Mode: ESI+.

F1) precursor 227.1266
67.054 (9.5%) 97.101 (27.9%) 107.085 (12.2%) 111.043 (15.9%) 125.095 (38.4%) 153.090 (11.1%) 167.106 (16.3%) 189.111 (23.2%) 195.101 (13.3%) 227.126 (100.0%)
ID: Composition C12H19O4+; not identified further. RT = 6.0 min.
Peaks:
67.054 = C5H7+ (loss of C7H12O4)
97.101 = C7H13+ (loss of C5H6O4)
107.085 = C8H11+ (loss of C4H8O4)
111.043 = C6H7O2+ (loss of C6H12O2)
125.095 = C8H13O+ (loss of C4H6O3)
153.090 = C9H13O2+ (loss of C3H6O2)
167.106 = C10H15O2+ (loss of C2H4O2)
189.111 = C9H17O4+ (loss of C3H2)
195.101 = C11H15O3+ (loss of CH4O)
227.126 = C12H19O4+ (precursor)

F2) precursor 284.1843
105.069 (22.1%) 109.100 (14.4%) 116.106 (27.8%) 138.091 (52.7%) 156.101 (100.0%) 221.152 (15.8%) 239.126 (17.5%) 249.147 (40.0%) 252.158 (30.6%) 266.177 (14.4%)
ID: Composition C15H26NO4+; not identified further. RT = 6.1 min.
Peaks:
105.069 = C8H9+ (loss of C7H17NO4)
109.100 = C8H13+ (loss of C7H13NO4)
156.101 = C8H14NO2+ (loss of C7H12O2)
221.152 = C14H21O2+ (loss of CH5NO2)
239.126 = C13H19O4+ (loss of C2H7N)
249.147 = C15H21O3+ (loss of H2O + NH3)
252.158 = C14H22NO3+ (loss of CH4O)

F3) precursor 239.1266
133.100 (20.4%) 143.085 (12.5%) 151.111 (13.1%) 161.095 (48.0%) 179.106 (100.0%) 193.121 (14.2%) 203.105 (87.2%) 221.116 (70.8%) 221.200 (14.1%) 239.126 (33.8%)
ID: Composition C13H19O4+; not identified further. RT = 6.0 min.
Peaks:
133.100 = C10H13+ (loss of C3H6O4)
143.085 = C11H11+ (loss of C2H8O4)
151.111 = C10H15O+ (loss of C3H4O3)
161.095 = C11H13O+ (loss of C2H6O3)
179.106 = C11H15O2+ (loss of C2H4O2)
193.121 = C12H17O2+ (loss of CH2O2)
203.105 = C13H15O2+ (loss of 2 H2O)
221.116 = C13H17O3+ (loss of H2O)
239.126 = C13H19O4+ (precursor)

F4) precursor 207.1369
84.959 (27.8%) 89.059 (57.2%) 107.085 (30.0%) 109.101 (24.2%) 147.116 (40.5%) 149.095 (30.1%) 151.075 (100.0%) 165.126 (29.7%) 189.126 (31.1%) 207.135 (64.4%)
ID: Composition C13H19O2+; not identified further. RT = 5.6 min.
Peaks:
107.085 = C8H11+ (loss of C5H8O2)
109.101 = C8H13+ (loss of C5H6O2)
147.116 = C11H15+ (loss of C2H4O2)
149.095 = C10H13O+ (loss of C3H6O)
151.075 = C9H11O2+ (loss of C4H8)
165.126 = C11H17O+ (loss of C2H2O)
189.126 = C13H17O+ (loss of H2O)
207.135 = C13H19O2+ (precursor)

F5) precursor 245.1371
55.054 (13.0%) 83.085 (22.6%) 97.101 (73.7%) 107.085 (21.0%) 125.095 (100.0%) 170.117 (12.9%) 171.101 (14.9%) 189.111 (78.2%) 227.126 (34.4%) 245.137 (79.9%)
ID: Composition C12H21O5+; not identified further. RT = 6.0 min.
Peaks:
55.054 = C4H7+ (loss of C8H14O5)
83.085 = C6H11+ (loss of C6H10O5)
97.101 = C7H13+ (loss of C5H8O5)
107.085 = C8H11+ (loss of C4H10O5)
125.095 = C8H13O+ (loss of C4H8O4)
171.101 = C9H15O3+ (loss of C3H6O2)
189.111 = C9H17O4+ (loss of C3H4O)
227.126 = C12H19O4+ (loss of H2O)
245.137 = C12H21O5+ (precursor)

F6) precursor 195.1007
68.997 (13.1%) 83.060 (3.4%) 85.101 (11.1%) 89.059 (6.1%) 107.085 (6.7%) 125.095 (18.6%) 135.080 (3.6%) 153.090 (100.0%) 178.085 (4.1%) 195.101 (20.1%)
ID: Composition C11H15O3+; not identified further. RT = 6.1 min.
Peaks:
68.997 = C3HO2+ (loss of C8H14O)
107.085 = C8H11+ (loss of C3H4O3)
125.095 = C8H13O+ (loss of C3H2O2)
153.090 = C9H13O2+ (loss of C2H2O)
195.101 = C11H15O3+ (precursor)

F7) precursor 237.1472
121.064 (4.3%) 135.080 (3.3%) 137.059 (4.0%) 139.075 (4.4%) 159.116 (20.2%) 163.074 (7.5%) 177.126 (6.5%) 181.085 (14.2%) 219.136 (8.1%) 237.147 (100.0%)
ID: Ion C14H21O3+, likely [M+H]+ of C14H20O3; structure open. RT = 6.1 min.
Peaks:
121.064 = C8H9O+ (loss of C6H12O2)
135.080 = C9H11O+ (loss of C5H10O2)
137.059 = C8H9O2+ (loss of C6H12O)
139.075 = C8H11O2+ (loss of C6H10O)
159.116 = C12H15+ (loss of C2H6O3)
163.074 = C10H11O2+ (loss of C4H10O)
177.126 = C12H17O+ (loss of C2H4O2)
181.085 = C10H13O3+ (loss of C4H8)
219.136 = C14H19O2+ (loss of H2O)
237.147 = C14H21O3+ (precursor)

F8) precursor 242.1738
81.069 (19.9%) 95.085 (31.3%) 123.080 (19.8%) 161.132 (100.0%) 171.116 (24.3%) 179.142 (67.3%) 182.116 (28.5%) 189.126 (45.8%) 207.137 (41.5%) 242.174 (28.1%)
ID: Composition C13H24NO3+; not identified further. RT = 5.9 min.
Peaks:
81.069 = C6H9+ (loss of C7H15NO3)
95.085 = C7H11+ (loss of C6H13NO3)
123.080 = C8H11O+ (loss of C5H13NO2)
161.132 = C12H17+ (loss of CH7NO3)
171.116 = C13H15+ (loss of H9NO3)
179.142 = C12H19O+ (loss of CH5NO2)
182.116 = C10H16NO2+ (loss of C3H8O)
189.126 = C13H17O+ (loss of 2 H2O + NH3)
207.137 = C13H19O2+ (loss of H2O + NH3)
242.174 = C13H24NO3+ (precursor)

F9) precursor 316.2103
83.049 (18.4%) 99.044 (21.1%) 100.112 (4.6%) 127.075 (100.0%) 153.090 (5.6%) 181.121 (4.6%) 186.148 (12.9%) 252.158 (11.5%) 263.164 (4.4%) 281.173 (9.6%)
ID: Ion C16H30NO5+, likely [M+NH4]+ of C16H26O5; structure open. RT = 5.7 min.
Peaks:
83.049 = C5H7O+
99.044 = C5H7O2+
127.075 = C7H11O2+ (loss of C9H19NO3)
153.090 = C9H13O2+ (loss of C7H17NO3)
181.121 = C11H17O2+ (loss of C5H13NO3)
186.148 = C10H20NO2+ (loss of C6H10O3)
252.158 = C14H22NO3+ (loss of C2H8O2)
281.173 = C16H25O4+ (loss of H2O + NH3)

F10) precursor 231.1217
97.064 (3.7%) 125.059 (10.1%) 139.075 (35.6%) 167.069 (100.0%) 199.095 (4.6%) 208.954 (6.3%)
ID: Ion C11H19O5+, likely [M+H]+ of C11H18O5; structure open. RT = 5.6 min.
Peaks:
125.059 = C7H9O2+ (loss of C4H10O3)
139.075 = C8H11O2+ (loss of C3H8O3)
167.069 = C9H11O3+ (loss of C2H8O2)
199.095 = C10H15O4+ (loss of CH4O)

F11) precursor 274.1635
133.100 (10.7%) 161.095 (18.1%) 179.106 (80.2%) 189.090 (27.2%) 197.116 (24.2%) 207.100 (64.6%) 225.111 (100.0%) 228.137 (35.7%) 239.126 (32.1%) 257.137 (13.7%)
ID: Composition C13H24NO5+; not identified further. RT = 5.6 min.
Peaks:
133.100 = C10H13+ (loss of C3H11NO5)
161.095 = C11H13O+ (loss of C2H11NO4)
179.106 = C11H15O2+ (loss of C2H9NO3)
189.090 = C12H13O2+ (loss of CH11NO3)
197.116 = C11H17O3+ (loss of C2H7NO2)
207.100 = C12H15O3+ (loss of CH9NO2)
225.111 = C12H17O4+ (loss of CH7NO)
239.126 = C13H19O4+ (loss of H2O + NH3)
257.137 = C13H21O5+ (loss of NH3)

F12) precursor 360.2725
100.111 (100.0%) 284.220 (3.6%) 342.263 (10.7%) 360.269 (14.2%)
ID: Ion C19H38NO5+, likely [M+H]+ of C19H37NO5; structure open. RT = 5.8 min.
Peaks:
100.111 = C6H14N+
360.269 = C19H38NO5+ (precursor)

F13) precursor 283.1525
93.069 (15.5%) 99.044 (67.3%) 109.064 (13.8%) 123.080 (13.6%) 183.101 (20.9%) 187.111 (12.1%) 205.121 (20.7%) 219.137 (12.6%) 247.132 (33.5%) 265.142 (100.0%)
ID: Composition C15H23O5+; not identified further. Another ion of the same compound would help confirm this. RT = 5.8 min.
Peaks:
93.069 = C7H9+ (loss of C8H14O5)
99.044 = C5H7O2+ (loss of C10H16O3)
109.064 = C7H9O+ (loss of C8H14O4)
123.080 = C8H11O+ (loss of C7H12O4)
183.101 = C10H15O3+ (loss of C5H8O2)
187.111 = C13H15O+ (loss of C2H8O4)
205.121 = C13H17O2+ (loss of C2H6O3)
219.137 = C14H19O2+ (loss of CH2O2 + H2O)
247.132 = C15H19O3+ (loss of 2 H2O)
265.142 = C15H21O4+ (loss of H2O)

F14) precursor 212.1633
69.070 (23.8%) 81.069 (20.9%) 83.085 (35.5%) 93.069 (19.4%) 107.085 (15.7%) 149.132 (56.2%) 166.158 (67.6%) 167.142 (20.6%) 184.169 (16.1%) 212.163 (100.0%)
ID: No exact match. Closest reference: Dodecanedioic acid, O=C(O)CCCCCCCCCCC(=O)O ([M+H-H2O]+ 213.1485), shifted by -0.9840 (+HN -O). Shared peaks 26, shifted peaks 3. That gives C12H22NO2+. The link is tentative. RT = 6.2 min.
Peaks:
69.070 = C5H9+ (loss of C7H13NO2)
81.069 = C6H9+ (loss of C6H13NO2)
83.085 = C6H11+ (loss of C6H11NO2)
93.069 = C7H9+ (loss of C5H13NO2)
107.085 = C8H11+ (loss of C4H11NO2)
149.132 = C11H17+ (loss of CH5NO2)
166.158 = C11H20N+ (loss of CH2O2)
167.142 = C11H19O+ (loss of CH3NO)
212.163 = C12H22NO2+ (precursor)

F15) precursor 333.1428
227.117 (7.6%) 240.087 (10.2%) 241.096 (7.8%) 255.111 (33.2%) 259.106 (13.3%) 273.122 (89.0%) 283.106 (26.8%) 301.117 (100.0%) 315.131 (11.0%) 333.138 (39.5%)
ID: Ion C17H21N2O5+, likely [M+H]+ of C17H20N2O5; structure open. RT = 5.7 min.
Peaks:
227.117 = C14H15N2O+ (loss of C3H6O4)
240.087 = C14H12N2O2+•
241.096 = C14H13N2O2+ (loss of C3H8O3)
255.111 = C15H15N2O2+ (loss of C2H6O3)
259.106 = C14H15N2O3+ (loss of C3H6O2)
273.122 = C15H17N2O3+ (loss of C2H4O2)
283.106 = C16H15N2O3+ (loss of CH6O2)
301.117 = C16H17N2O4+ (loss of CH4O)
315.131 = C17H19N2O4+ (loss of H2O)

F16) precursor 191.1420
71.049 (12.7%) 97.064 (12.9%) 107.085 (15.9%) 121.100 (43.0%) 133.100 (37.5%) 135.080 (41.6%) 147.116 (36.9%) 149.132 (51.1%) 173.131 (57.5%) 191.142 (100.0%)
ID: Composition C13H19O+; not identified further. RT = 6.2 min.
Peaks:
71.049 = C4H7O+ (loss of C9H12)
97.064 = C6H9O+ (loss of C7H10)
107.085 = C8H11+ (loss of C5H8O)
121.100 = C9H13+ (loss of C4H6O)
133.100 = C10H13+ (loss of C3H6O)
135.080 = C9H11O+ (loss of C4H8)
147.116 = C11H15+ (loss of C2H4O)
149.132 = C11H17+ (loss of C2H2O)
173.131 = C13H17+ (loss of H2O)
191.142 = C13H19O+ (precursor)

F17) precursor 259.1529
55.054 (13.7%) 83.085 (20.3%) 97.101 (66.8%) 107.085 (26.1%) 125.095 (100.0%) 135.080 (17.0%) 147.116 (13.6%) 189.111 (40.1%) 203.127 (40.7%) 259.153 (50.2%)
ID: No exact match. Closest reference: Diethyl 2-methyl-3-oxosuccinate, CCOC(=O)C(=O)C(C)C(=O)OCC ([M+H]+ 203.0914), shifted by +56.0626 (+C4H8). (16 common, 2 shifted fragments) Likely C13H22O5, observed as [M+H]+. The scaffold is a hypothesis. RT = 6.0 min.
Peaks:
55.054 = C4H7+
83.085 = C6H11+ (loss of C7H12O5)
97.101 = C7H13+ (loss of C6H10O5)
107.085 = C8H11+ (loss of C5H12O5)
125.095 = C8H13O+ (loss of C5H10O4)
135.080 = C9H11O+ (loss of C4H12O4)
203.127 = C10H19O4+ (loss of C3H4O)
259.153 = C13H23O5+ (precursor)

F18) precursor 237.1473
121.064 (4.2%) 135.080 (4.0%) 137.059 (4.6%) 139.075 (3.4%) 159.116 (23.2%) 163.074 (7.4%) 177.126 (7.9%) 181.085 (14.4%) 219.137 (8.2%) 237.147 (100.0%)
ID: Composition C14H21O3+; not identified further. RT = 5.7 min.
Peaks:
121.064 = C8H9O+ (loss of C6H12O2)
135.080 = C9H11O+ (loss of C5H10O2)
137.059 = C8H9O2+ (loss of C6H12O)
139.075 = C8H11O2+ (loss of C6H10O)
159.116 = C12H15+ (loss of C2H6O3)
163.074 = C10H11O2+ (loss of C4H10O)
177.126 = C12H17O+ (loss of C2H4O2)
181.085 = C10H13O3+ (loss of C4H8)
219.137 = C14H19O2+ (loss of H2O)
237.147 = C14H21O3+ (precursor)

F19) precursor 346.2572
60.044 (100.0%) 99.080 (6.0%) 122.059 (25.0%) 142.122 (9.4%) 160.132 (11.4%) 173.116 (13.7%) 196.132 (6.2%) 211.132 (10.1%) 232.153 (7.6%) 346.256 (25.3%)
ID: Formula only (level 4): C18H35NO5, [M+H]+. RT = 5.9 min.
Peaks:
60.044 = C2H6NO+
99.080 = C6H11O+
122.059 = C7H8NO+
142.122 = C8H16NO+
160.132 = C8H18NO2+ (loss of C10H18O3)
173.116 = C9H17O3+ (loss of C9H19NO2)
232.153 = C11H22NO4+ (loss of C7H14O)
346.256 = C18H36NO5+ (precursor)

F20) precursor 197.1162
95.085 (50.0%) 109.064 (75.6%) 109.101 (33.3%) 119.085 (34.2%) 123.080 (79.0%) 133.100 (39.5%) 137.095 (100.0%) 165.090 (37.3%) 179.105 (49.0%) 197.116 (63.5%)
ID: Level 3: related to the [M+H]+ ion of Methyl jasmonate, CCC=CCC1C(=O)CCC1CC(=O)OC, with -C2H4 (-28.0313 Da). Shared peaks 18, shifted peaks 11. Likely C11H16O3, observed as [M+H]+. The link is tentative. RT = 5.5 min.
Peaks:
95.085 = C7H11+ (loss of C4H6O3)
109.064 = C7H9O+ (loss of C4H8O2)
109.101 = C8H13+ (loss of C3H4O3)
119.085 = C9H11+ (loss of C2H6O3)
123.080 = C8H11O+ (loss of C3H6O2)
133.100 = C10H13+ (loss of CH2O2 + H2O)
137.095 = C9H13O+ (loss of C2H4O2)
165.090 = C10H13O2+ (loss of CH4O)
179.105 = C11H15O2+ (loss of H2O)
197.116 = C11H17O3+ (precursor)

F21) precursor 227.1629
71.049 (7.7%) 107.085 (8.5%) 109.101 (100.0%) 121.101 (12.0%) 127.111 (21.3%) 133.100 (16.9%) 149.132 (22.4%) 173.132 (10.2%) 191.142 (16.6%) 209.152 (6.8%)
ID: Ion C13H23O3+, likely [M+H]+ of C13H22O3; structure open. RT = 6.1 min.
Peaks:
71.049 = C4H7O+ (loss of C9H16O2)
107.085 = C8H11+ (loss of C5H12O3)
109.101 = C8H13+ (loss of C5H10O3)
121.101 = C9H13+ (loss of C4H10O3)
127.111 = C8H15O+ (loss of C5H8O2)
133.100 = C10H13+ (loss of C3H10O3)
149.132 = C11H17+ (loss of C2H6O3)
173.132 = C13H17+ (loss of 3 H2O)
191.142 = C13H19O+ (loss of 2 H2O)
209.152 = C13H21O2+ (loss of H2O)

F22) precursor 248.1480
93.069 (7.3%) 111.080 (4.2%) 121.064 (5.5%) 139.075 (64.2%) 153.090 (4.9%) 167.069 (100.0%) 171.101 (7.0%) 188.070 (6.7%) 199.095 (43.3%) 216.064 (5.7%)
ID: Ion C11H22NO5+, likely [M+NH4]+ of C11H18O5; structure open. Class: Keto acids and derivatives. RT = 5.7 min.
Peaks:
93.069 = C7H9+ (loss of C4H13NO5)
111.080 = C7H11O+ (loss of C4H11NO4)
121.064 = C8H9O+ (loss of C3H13NO4)
139.075 = C8H11O2+ (loss of C3H11NO3)
153.090 = C9H13O2+ (loss of C2H9NO3)
167.069 = C9H11O3+ (loss of C2H11NO2)
171.101 = C9H15O3+ (loss of C2H7NO2)
199.095 = C10H15O4+ (loss of CH7NO)

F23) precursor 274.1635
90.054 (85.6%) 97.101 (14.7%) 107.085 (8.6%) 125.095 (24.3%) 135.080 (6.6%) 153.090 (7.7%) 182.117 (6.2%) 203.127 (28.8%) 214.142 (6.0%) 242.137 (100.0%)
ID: Composition C13H24NO5+; not identified further. RT = 6.1 min.
Peaks:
90.054 = C3H8NO2+ (loss of C10H16O3)
97.101 = C7H13+ (loss of C6H11NO5)
107.085 = C8H11+ (loss of C5H13NO5)
125.095 = C8H13O+ (loss of C5H11NO4)
135.080 = C9H11O+ (loss of C4H13NO4)
153.090 = C9H13O2+ (loss of C4H11NO3)
182.117 = C10H16NO2+ (loss of C3H8O3)
203.127 = C10H19O4+ (loss of C3H5NO)
214.142 = C11H20NO3+ (loss of C2H4O2)
242.137 = C12H20NO4+ (loss of CH4O)

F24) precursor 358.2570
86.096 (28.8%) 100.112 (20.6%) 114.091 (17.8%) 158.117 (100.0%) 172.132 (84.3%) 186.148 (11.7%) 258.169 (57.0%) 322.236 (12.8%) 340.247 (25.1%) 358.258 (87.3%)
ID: Composition C19H36NO5+; not identified further. RT = 5.7 min.
Peaks:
86.096 = C5H12N+
100.112 = C6H14N+
114.091 = C6H12NO+
158.117 = C8H16NO2+
172.132 = C9H18NO2+ (loss of C10H18O3)
186.148 = C10H20NO2+ (loss of C9H16O3)
258.169 = C13H24NO4+ (loss of C6H12O)
322.236 = C19H32NO3+ (loss of 2 H2O)
340.247 = C19H34NO4+ (loss of H2O)
358.258 = C19H36NO5+ (precursor)

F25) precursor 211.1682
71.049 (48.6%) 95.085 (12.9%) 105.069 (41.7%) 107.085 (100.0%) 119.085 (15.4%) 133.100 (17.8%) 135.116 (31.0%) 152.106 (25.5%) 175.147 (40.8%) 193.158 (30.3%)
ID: Ion C13H23O2+, likely [M+H]+ of C13H22O2; structure open. RT = 5.9 min.
Chance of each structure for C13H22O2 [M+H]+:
CC(=O)CCC=C(C)CCC(=O)C(C)C (in silico): 9%
C=C1CCC(O)C(C)(C)C1CCC(C)=O: 7%
4-(4-hydroxy-2,6,6-trimethylcyclohexen-1-yl)butan-2-one, CC(=O)CCC1=C(C)CC(O)CC1(C)C: 4%
something else: 80%
Peaks:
71.049 = C4H7O+ (loss of C9H16O)
95.085 = C7H11+ (loss of C6H12O2)
105.069 = C8H9+ (loss of C5H14O2)
107.085 = C8H11+ (loss of C5H12O2)
133.100 = C10H13+ (loss of C3H10O2)
135.116 = C10H15+ (loss of C3H8O2)
175.147 = C13H19+ (loss of 2 H2O)
193.158 = C13H21O+ (loss of H2O)

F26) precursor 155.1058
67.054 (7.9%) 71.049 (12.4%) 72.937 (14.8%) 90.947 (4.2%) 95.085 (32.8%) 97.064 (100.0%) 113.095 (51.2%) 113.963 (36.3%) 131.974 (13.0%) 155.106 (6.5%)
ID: Composition C9H15O2+; not identified further. RT = 5.8 min.
Peaks:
67.054 = C5H7+ (loss of C4H8O2)
71.049 = C4H7O+ (loss of C5H8O)
95.085 = C7H11+ (loss of C2H4O2)
97.064 = C6H9O+ (loss of C3H6O)
113.095 = C7H13O+ (loss of C2H2O)
155.106 = C9H15O2+ (precursor)

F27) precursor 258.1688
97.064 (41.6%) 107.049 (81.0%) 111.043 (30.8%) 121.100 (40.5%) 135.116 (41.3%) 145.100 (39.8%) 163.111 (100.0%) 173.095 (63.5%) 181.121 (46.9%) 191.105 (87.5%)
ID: Composition C13H24NO4+; not identified further. May be an in-source fragment of F24. RT = 5.6 min.
Peaks:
97.064 = C6H9O+ (loss of C7H15NO3)
107.049 = C7H7O+ (loss of C6H17NO3)
111.043 = C6H7O2+ (loss of C7H17NO2)
121.100 = C9H13+ (loss of C4H11NO4)
135.116 = C10H15+ (loss of C3H9NO4)
145.100 = C11H13+ (loss of C2H11NO4)
163.111 = C11H15O+ (loss of C2H9NO3)
173.095 = C12H13O+ (loss of CH11NO3)
181.121 = C11H17O2+ (loss of C2H7NO2)
191.105 = C12H15O2+ (loss of CH9NO2)

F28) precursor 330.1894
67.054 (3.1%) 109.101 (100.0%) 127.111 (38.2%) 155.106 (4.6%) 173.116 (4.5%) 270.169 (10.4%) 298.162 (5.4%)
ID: Composition C16H28NO6+; not identified further. RT = 5.9 min.
Peaks:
109.101 = C8H13+
127.111 = C8H15O+
155.106 = C9H15O2+ (loss of C7H13NO4)
173.116 = C9H17O3+ (loss of C7H11NO3)
270.169 = C14H24NO4+ (loss of C2H4O2)

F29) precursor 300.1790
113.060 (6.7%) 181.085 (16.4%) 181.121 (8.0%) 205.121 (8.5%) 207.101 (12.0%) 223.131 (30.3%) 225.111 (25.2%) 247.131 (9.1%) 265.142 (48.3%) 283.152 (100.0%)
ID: Ion C15H26NO5+, likely [M+NH4]+ of C15H22O5; structure open. RT = 6.1 min.
Peaks:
181.085 = C10H13O3+ (loss of C5H13NO2)
181.121 = C11H17O2+ (loss of C4H9NO3)
205.121 = C13H17O2+ (loss of C2H9NO3)
207.101 = C12H15O3+ (loss of C3H11NO2)
223.131 = C13H19O3+ (loss of C2H7NO2)
225.111 = C12H17O4+ (loss of C3H9NO)
247.131 = C15H19O3+ (loss of 2 H2O + NH3)
265.142 = C15H21O4+ (loss of H2O + NH3)
283.152 = C15H23O5+ (loss of NH3)

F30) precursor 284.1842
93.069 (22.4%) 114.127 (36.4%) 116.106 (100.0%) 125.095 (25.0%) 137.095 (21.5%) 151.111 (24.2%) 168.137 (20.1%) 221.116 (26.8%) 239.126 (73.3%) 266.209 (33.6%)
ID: Composition C15H26NO4+; not identified further. RT = 5.7 min.
Peaks:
93.069 = C7H9+ (loss of C8H17NO4)
125.095 = C8H13O+ (loss of C7H13NO3)
137.095 = C9H13O+ (loss of C6H13NO3)
151.111 = C10H15O+ (loss of C5H11NO3)
168.137 = C10H18NO+ (loss of C5H8O3)
221.116 = C13H17O3+ (loss of C2H9NO)
239.126 = C13H19O4+ (loss of C2H7N)

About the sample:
Listed for the study as a whole: environmental samples, Synechococcus
MS platform: Q Exactive Plus
Preparation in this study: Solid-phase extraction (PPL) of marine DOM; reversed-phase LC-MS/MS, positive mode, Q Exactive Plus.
This injection: material: algal extract; method: positive mode MS2, Q Exactive Plus
Title: DOM Inter-Laboratory-LCMS-2021-Lab030
Tags: DOM, Interlab study
